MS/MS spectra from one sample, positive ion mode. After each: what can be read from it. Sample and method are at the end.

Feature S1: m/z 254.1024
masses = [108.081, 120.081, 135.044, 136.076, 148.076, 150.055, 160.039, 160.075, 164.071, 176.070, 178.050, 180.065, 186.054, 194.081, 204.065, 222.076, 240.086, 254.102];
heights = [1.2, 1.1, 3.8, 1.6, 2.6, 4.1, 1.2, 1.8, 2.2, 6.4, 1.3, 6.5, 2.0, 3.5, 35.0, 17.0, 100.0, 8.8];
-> Ion C12H16NO5+, likely [M+H]+ of C12H15NO5; structure open. Elutes at 167 s.
Peak assignments: m/z 150.055 C8H8NO2+; m/z 176.070 C10H10NO2+ loss of C2H6O3; m/z 180.065 C9H10NO3+ loss of C3H6O2; m/z 204.065 C11H10NO3+ loss of CH6O2; m/z 222.076 C11H12NO4+ loss of CH4O; m/z 240.086 C11H14NO5+ loss of CH2; m/z 254.102 precursor

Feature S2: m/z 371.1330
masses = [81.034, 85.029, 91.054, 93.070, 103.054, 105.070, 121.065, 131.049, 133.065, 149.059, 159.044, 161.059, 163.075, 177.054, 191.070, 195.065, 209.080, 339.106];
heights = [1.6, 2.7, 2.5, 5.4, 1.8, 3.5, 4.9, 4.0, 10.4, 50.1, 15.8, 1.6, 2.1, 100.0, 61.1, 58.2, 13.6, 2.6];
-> The ion is C17H23O9+. Elutes at 168 s.
Peak assignments: m/z 93.070 C7H9+; m/z 121.065 C8H9O+; m/z 133.065 C9H9O+; m/z 149.059 C9H9O2+; m/z 159.044 C10H7O2+; m/z 177.054 C10H9O3+; m/z 191.070 C11H11O3+; m/z 195.065 C10H11O4+; m/z 209.080 C11H13O4+

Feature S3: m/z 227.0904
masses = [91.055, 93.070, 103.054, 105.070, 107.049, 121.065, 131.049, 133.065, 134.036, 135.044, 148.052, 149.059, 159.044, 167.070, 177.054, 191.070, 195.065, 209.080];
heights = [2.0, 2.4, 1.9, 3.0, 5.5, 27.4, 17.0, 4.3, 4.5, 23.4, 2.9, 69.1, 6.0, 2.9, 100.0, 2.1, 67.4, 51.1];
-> Ion C11H15O5+, likely [M+H]+ of C11H14O5; structure open. Class: Prenol lipids. Elutes at 169 s.
Peak assignments: m/z 107.049 C7H7O+; m/z 121.065 C8H9O+; m/z 131.049 C9H7O+ loss of C2H8O4; m/z 133.065 C9H9O+ loss of C2H6O4; m/z 135.044 C8H7O2+ loss of C3H8O3; m/z 149.059 C9H9O2+ loss of C2H6O3; m/z 159.044 C10H7O2+ loss of CH8O3; m/z 177.054 C10H9O3+ loss of CH6O2; m/z 195.065 C10H11O4+ loss of CH4O; m/z 209.080 C11H13O4+ loss of H2O
Ranked candidates for C11H14O5 [M+H]+: Genipin, COC(=O)C1=COC(O)C2C(CO)=CCC12: 0.30; COC1OC=C(C(=O)O)C2CC=C(CO)C12: 0.06; COC(=O)C1=COC(O)C2C(C)C(=O)CC12 (in silico): 0.05; COC(=O)C1=COC2(O)OCC3CCC1C32: 0.05; COC(=O)C1=COC2OCC3C(O)CC1C23: 0.05; something else: 0.49

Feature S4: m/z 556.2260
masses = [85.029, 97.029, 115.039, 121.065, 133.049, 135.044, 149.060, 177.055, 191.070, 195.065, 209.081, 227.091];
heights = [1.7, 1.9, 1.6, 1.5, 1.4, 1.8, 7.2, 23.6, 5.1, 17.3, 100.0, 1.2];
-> Ion C22H38NO15+, likely [M+NH4]+ of C22H34O15; structure open. Class: Prenol lipids. Elutes at 169 s.
Peak assignments: m/z 149.060 C9H9O2+; m/z 177.055 C10H9O3+; m/z 191.070 C11H11O3+; m/z 195.065 C10H11O4+; m/z 209.081 C11H13O4+

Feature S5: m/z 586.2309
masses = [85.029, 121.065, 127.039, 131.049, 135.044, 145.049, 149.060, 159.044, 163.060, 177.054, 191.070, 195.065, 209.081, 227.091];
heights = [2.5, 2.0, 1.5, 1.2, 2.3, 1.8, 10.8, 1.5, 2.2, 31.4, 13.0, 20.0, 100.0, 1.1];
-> Ion C23H40NO16+, likely [M+NH4]+ of C23H36O16; structure open. Class: Prenol lipids. Elutes at 169 s.
Peak assignments: m/z 149.060 C9H9O2+; m/z 177.054 C10H9O3+; m/z 191.070 C11H11O3+; m/z 195.065 C10H11O4+; m/z 209.081 C11H13O4+
Ranked candidates for C23H36O16 [M+NH4]+: COC(=O)C1=COC(OC2OC(COC3OC(CO)C(O)C(O)C3O)C(O)C(O)C2O)C2C(C)(O)CCC12O: 0.12; COC(=O)C1=COC(OC2OC(COC3OC(CO)C(O)C(O)C3O)C(O)C(O)C2O)C2C(C)C(O)CC12O: 0.06; something else: 0.82

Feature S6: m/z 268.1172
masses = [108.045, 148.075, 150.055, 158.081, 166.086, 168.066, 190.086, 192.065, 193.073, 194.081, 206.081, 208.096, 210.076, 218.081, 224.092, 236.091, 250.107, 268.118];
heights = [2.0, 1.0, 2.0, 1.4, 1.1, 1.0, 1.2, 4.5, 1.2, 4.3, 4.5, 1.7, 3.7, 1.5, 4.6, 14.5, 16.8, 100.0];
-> The ion is C13H18NO5+. Elutes at 172 s.
Peak assignments: m/z 108.045 C6H6NO+; m/z 148.075 C9H10NO+; m/z 150.055 C8H8NO2+; m/z 158.081 C7H12NO3+; m/z 166.086 C9H12NO2+; m/z 168.066 C8H10NO3+; m/z 190.086 C11H12NO2+ loss of C2H6O3; m/z 192.065 C10H10NO3+ loss of C3H8O2; m/z 194.081 C10H12NO3+ loss of C3H6O2; m/z 206.081 C11H12NO3+ loss of C2H6O2; m/z 208.096 C11H14NO3+ loss of C2H4O2; m/z 210.076 C10H12NO4+ loss of C3H6O; m/z 218.081 C12H12NO3+ loss of CH6O2; m/z 224.092 C11H14NO4+ loss of C2H4O; m/z 236.091 C12H14NO4+ loss of CH4O; m/z 250.107 C13H16NO4+ loss of H2O; m/z 268.118 precursor

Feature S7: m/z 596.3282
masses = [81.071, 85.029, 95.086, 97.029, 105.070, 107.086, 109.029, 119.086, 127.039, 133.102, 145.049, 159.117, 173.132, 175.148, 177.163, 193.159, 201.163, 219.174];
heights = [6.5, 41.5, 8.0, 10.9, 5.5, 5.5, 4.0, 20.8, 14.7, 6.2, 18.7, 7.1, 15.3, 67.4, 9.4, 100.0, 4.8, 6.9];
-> Ion C27H50NO13+, likely [M+NH4]+ of C27H46O13; structure open. Elutes at 173 s.
Peak assignments: m/z 81.071 C6H9+; m/z 85.029 C4H5O2+; m/z 95.086 C7H11+; m/z 97.029 C5H5O2+; m/z 105.070 C8H9+; m/z 107.086 C8H11+; m/z 109.029 C6H5O2+; m/z 119.086 C9H11+; m/z 127.039 C6H7O3+; m/z 133.102 C10H13+; m/z 145.049 C6H9O4+; m/z 159.117 C12H15+; m/z 173.132 C13H17+; m/z 175.148 C13H19+; m/z 177.163 C13H21+; m/z 193.159 C13H21O+; m/z 219.174 C15H23O+

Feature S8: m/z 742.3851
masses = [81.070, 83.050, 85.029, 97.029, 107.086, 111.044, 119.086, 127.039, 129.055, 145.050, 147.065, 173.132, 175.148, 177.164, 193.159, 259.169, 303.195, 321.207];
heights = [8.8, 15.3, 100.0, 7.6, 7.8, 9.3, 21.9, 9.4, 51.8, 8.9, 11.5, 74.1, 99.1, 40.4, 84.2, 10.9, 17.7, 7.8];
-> Ion C33H60NO17+, likely [M+NH4]+ of C33H56O17; structure open. Elutes at 173 s.
Peak assignments: m/z 81.070 C6H9+; m/z 83.050 C5H7O+; m/z 85.029 C4H5O2+; m/z 97.029 C5H5O2+; m/z 107.086 C8H11+; m/z 111.044 C6H7O2+; m/z 119.086 C9H11+; m/z 127.039 C6H7O3+; m/z 129.055 C6H9O3+; m/z 145.050 C6H9O4+; m/z 147.065 C6H11O4+; m/z 173.132 C13H17+; m/z 175.148 C13H19+; m/z 177.164 C13H21+; m/z 193.159 C13H21O+; m/z 259.169 C17H23O2+; m/z 303.195 C19H27O3+; m/z 321.207 C19H29O4+

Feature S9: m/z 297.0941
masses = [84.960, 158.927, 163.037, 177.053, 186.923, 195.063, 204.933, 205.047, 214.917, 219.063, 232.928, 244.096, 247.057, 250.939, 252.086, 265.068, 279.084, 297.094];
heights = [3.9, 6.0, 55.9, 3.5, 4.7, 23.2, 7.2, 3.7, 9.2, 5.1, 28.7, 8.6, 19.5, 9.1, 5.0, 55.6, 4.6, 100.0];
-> Ion C12H18NaO7+, likely [M+Na]+ of C12H18O7; structure open. Elutes at 174 s.
Peak assignments: m/z 163.037 C7H8NaO3+; m/z 177.053 C8H10NaO3+; m/z 195.063 C8H12NaO4+; m/z 205.047 C9H10NaO4+ loss of C3H8O3; m/z 219.063 C10H12NaO4+ loss of C2H6O3; m/z 265.068 C11H14NaO6+ loss of CH4O; m/z 279.084 C12H16NaO6+ loss of H2O; m/z 297.094 precursor

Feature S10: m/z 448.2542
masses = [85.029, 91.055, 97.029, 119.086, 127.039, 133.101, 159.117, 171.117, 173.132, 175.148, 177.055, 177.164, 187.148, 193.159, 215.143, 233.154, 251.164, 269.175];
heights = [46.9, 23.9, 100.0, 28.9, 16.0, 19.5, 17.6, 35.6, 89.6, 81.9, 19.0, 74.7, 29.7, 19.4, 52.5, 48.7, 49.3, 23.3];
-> Ion C21H38NO9+, likely [M+NH4]+ of C21H34O9; structure open. Elutes at 174 s.
Peak assignments: m/z 85.029 C4H5O2+; m/z 91.055 C7H7+; m/z 97.029 C5H5O2+; m/z 119.086 C9H11+; m/z 127.039 C6H7O3+; m/z 133.101 C10H13+; m/z 159.117 C12H15+; m/z 171.117 C13H15+; m/z 173.132 C13H17+; m/z 175.148 C13H19+; m/z 177.055 C10H9O3+; m/z 177.164 C13H21+; m/z 187.148 C14H19+; m/z 193.159 C13H21O+; m/z 215.143 C15H19O+; m/z 233.154 C15H21O2+; m/z 251.164 C15H23O3+; m/z 269.175 C15H25O4+

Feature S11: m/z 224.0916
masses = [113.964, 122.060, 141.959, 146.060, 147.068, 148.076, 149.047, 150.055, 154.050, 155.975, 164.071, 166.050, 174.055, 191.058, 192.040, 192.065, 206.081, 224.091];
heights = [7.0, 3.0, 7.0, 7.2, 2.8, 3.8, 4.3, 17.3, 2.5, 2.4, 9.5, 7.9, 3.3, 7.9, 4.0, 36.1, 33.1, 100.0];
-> The ion is C11H14NO4+. Elutes at 175 s.
Peak assignments: m/z 122.060 C7H8NO+; m/z 146.060 C9H8NO+ loss of C2H6O3; m/z 148.076 C9H10NO+ loss of C2H4O3; m/z 149.047 C8H7NO2+•; m/z 150.055 C8H8NO2+ loss of C3H6O2; m/z 154.050 C7H8NO3+ loss of C4H6O; m/z 164.071 C9H10NO2+ loss of C2H4O2; m/z 166.050 C8H8NO3+ loss of C3H6O; m/z 174.055 C10H8NO2+ loss of CH6O2; m/z 191.058 C10H9NO3+•; m/z 192.065 C10H10NO3+ loss of CH4O; m/z 206.081 C11H12NO3+ loss of H2O; m/z 224.091 precursor

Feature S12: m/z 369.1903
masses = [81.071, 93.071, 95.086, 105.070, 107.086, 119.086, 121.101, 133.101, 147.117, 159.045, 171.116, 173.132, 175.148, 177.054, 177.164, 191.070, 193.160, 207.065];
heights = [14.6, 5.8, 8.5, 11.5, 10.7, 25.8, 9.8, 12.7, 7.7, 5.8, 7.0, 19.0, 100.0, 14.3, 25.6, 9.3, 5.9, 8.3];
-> The ion is C19H29O7+. Elutes at 176 s.
Peak assignments: m/z 81.071 C6H9+; m/z 93.071 C7H9+; m/z 95.086 C7H11+; m/z 105.070 C8H9+; m/z 107.086 C8H11+; m/z 119.086 C9H11+; m/z 121.101 C9H13+; m/z 133.101 C10H13+; m/z 147.117 C11H15+; m/z 159.045 C10H7O2+; m/z 171.116 C13H15+; m/z 173.132 C13H17+; m/z 175.148 C13H19+; m/z 177.054 C10H9O3+; m/z 177.164 C13H21+; m/z 191.070 C11H11O3+; m/z 193.160 C13H21O+; m/z 207.065 C11H11O4+

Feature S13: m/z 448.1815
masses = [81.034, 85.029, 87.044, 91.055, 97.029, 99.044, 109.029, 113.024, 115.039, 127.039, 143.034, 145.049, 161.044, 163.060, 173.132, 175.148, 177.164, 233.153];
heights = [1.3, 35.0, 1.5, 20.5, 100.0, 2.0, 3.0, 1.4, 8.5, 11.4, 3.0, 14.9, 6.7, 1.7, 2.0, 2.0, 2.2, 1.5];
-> Ion C19H30NO11+, likely [M+NH4]+ of C19H26O11; structure open. Class: Organooxygen compounds. Elutes at 176 s.
Peak assignments: m/z 85.029 C4H5O2+; m/z 91.055 C7H7+; m/z 97.029 C5H5O2+; m/z 115.039 C5H7O3+; m/z 127.039 C6H7O3+; m/z 145.049 C6H9O4+; m/z 161.044 C6H9O5+

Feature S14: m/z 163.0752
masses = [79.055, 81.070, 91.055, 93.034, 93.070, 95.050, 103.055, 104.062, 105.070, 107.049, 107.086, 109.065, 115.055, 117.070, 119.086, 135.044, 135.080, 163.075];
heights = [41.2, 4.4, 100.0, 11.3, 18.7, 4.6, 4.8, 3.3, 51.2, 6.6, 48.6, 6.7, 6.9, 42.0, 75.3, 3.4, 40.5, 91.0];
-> The ion is C10H11O2+. Elutes at 177 s.
Peak assignments: m/z 79.055 C6H7+ loss of C4H4O2; m/z 81.070 C6H9+ loss of C4H2O2; m/z 91.055 C7H7+ loss of C3H4O2; m/z 93.034 C6H5O+ loss of C4H6O; m/z 93.070 C7H9+ loss of C3H2O2; m/z 95.050 C6H7O+ loss of C4H4O; m/z 103.055 C8H7+ loss of C2H4O2; m/z 105.070 C8H9+ loss of C2H2O2; m/z 107.049 C7H7O+ loss of C3H4O; m/z 107.086 C8H11+ loss of C2O2; m/z 109.065 C7H9O+ loss of C3H2O; m/z 115.055 C9H7+ loss of CH4O2; m/z 117.070 C9H9+ loss of CH2O2; m/z 119.086 C9H11+ loss of CO2; m/z 135.080 C9H11O+ loss of CO; m/z 163.075 precursor

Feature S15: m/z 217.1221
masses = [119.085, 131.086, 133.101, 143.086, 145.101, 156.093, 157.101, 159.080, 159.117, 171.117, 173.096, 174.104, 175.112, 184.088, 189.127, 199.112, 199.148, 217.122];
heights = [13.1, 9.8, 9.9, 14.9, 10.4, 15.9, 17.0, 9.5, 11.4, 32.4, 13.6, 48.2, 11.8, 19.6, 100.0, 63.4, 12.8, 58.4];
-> The ion is C14H17O2+. Elutes at 177 s.
Peak assignments: m/z 119.085 C9H11+ loss of C5H6O2; m/z 131.086 C10H11+ loss of C4H6O2; m/z 133.101 C10H13+ loss of C4H4O2; m/z 143.086 C11H11+ loss of C3H6O2; m/z 145.101 C11H13+ loss of C3H4O2; m/z 156.093 C12H12+•; m/z 157.101 C12H13+ loss of C2H4O2; m/z 159.080 C11H11O+ loss of C3H6O; m/z 159.117 C12H15+ loss of C2H2O2; m/z 171.117 C13H15+ loss of CH2O2; m/z 173.096 C12H13O+ loss of C2H4O; m/z 174.104 C12H14O+•; m/z 175.112 C12H15O+ loss of C2H2O; m/z 184.088 C13H12O+•; m/z 189.127 C13H17O+ loss of CO; m/z 199.112 C14H15O+ loss of H2O; m/z 217.122 precursor

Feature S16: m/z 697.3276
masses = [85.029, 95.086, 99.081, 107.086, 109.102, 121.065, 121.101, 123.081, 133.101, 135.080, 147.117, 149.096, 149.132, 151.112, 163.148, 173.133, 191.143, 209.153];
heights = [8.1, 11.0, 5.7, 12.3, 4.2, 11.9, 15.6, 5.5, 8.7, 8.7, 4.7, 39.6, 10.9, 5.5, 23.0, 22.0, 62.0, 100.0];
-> Best ion formula, uncertain: C31H53O17+. Elutes at 179 s.
Peak assignments: m/z 85.029 C4H5O2+; m/z 95.086 C7H11+; m/z 99.081 C6H11O+; m/z 107.086 C8H11+; m/z 109.102 C8H13+; m/z 121.065 C8H9O+; m/z 121.101 C9H13+; m/z 123.081 C8H11O+; m/z 133.101 C10H13+; m/z 135.080 C9H11O+; m/z 147.117 C11H15+; m/z 149.096 C10H13O+; m/z 149.132 C11H17+; m/z 151.112 C10H15O+; m/z 163.148 C12H19+; m/z 173.133 C13H17+; m/z 191.143 C13H19O+; m/z 209.153 C13H21O2+

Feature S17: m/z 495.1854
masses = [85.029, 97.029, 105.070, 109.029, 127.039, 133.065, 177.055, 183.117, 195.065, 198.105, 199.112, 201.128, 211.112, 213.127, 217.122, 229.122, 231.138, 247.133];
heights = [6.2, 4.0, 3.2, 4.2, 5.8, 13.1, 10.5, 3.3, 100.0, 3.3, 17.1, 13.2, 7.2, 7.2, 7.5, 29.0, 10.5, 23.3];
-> Level 4: C24H30O11 | [M+H]+. Elutes at 182 s.
Peak assignments: m/z 85.029 C4H5O2+; m/z 97.029 C5H5O2+; m/z 109.029 C6H5O2+; m/z 127.039 C6H7O3+; m/z 133.065 C9H9O+; m/z 177.055 C10H9O3+; m/z 195.065 C10H11O4+; m/z 199.112 C14H15O+; m/z 201.128 C14H17O+; m/z 211.112 C15H15O+; m/z 213.127 C15H17O+; m/z 217.122 C14H17O2+; m/z 229.122 C15H17O2+; m/z 231.138 C15H19O2+; m/z 247.133 C15H19O3+

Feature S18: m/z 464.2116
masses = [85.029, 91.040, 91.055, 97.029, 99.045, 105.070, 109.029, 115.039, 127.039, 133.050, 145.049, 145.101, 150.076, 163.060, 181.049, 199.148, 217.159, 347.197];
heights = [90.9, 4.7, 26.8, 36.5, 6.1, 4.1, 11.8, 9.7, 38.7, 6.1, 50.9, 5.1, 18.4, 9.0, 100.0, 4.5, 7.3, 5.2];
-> Ion C20H34NO11+, likely [M+NH4]+ of C20H30O11; structure open. Elutes at 182 s.
Peak assignments: m/z 85.029 C4H5O2+; m/z 91.040 C3H7O3+; m/z 91.055 C7H7+; m/z 97.029 C5H5O2+; m/z 99.045 C5H7O2+; m/z 105.070 C8H9+; m/z 109.029 C6H5O2+; m/z 115.039 C5H7O3+; m/z 127.039 C6H7O3+; m/z 133.050 C5H9O4+; m/z 145.049 C6H9O4+; m/z 145.101 C11H13+; m/z 150.076 C5H12NO4+; m/z 163.060 C6H11O5+; m/z 181.049 C9H9O4+; m/z 199.148 C15H19+; m/z 217.159 C15H21O+

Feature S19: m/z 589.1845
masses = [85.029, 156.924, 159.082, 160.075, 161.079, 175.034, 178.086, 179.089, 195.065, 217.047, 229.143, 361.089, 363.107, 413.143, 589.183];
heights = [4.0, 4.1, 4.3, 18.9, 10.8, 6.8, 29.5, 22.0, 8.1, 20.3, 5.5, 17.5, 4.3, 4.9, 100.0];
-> Not annotated. Elutes at 184 s.

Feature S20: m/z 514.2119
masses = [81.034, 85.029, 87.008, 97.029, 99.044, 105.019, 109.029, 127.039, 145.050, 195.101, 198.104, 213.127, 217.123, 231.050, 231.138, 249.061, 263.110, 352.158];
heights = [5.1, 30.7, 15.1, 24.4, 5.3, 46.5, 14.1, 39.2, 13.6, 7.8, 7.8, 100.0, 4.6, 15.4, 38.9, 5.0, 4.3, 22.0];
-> Ion C20H36NO14+, likely [M+NH4]+ of C20H32O14; structure open. Elutes at 185 s.
Peak assignments: m/z 81.034 C5H5O+; m/z 85.029 C4H5O2+; m/z 87.008 C3H3O3+; m/z 97.029 C5H5O2+; m/z 99.044 C5H7O2+; m/z 105.019 C3H5O4+; m/z 109.029 C6H5O2+; m/z 127.039 C6H7O3+; m/z 145.050 C6H9O4+; m/z 195.101 C11H15O3+; m/z 213.127 C15H17O+; m/z 217.123 C14H17O2+; m/z 231.050 C9H11O7+; m/z 231.138 C15H19O2+; m/z 249.061 C9H13O8+

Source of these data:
Source: Stachytarpheta cayennensis
Instrument: Q Exactive
Sample: method: C18 reverse phase, positive mode, Q Exactive; extract: methanol-water (4:1); latitude and longitude as deposited: 21.62 N, 158.02 W; material: plant
Project: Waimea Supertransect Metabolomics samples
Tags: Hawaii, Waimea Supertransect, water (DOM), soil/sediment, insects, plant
